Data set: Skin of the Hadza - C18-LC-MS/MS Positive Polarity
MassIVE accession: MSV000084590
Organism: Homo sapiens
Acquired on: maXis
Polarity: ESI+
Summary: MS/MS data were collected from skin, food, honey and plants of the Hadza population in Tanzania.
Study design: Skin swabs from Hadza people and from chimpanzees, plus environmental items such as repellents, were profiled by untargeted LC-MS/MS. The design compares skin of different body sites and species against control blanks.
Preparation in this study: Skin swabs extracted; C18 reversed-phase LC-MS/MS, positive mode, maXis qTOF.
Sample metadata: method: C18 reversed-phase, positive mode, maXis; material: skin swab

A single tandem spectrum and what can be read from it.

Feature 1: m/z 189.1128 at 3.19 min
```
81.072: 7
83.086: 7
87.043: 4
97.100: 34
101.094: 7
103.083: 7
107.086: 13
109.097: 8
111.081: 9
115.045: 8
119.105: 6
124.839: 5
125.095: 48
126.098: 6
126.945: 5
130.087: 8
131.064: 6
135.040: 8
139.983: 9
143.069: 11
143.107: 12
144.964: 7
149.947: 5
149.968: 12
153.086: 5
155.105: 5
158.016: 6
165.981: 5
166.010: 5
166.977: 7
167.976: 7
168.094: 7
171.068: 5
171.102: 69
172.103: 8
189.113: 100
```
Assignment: Composition C9H17O4+; not identified further.
Peak formulas, by exact mass: 83.086 C6H11+; 107.086 C8H11+ (CH6O4 lost); 111.081 C7H11O+ (C2H6O3 lost); 125.095 C8H13O+ (CH2O2 + H2O lost); 143.069 C7H11O3+ (C2H6O lost); 143.107 C8H15O2+ (CH2O2 lost); 171.102 C9H15O3+ (H2O lost); 189.113 precursor
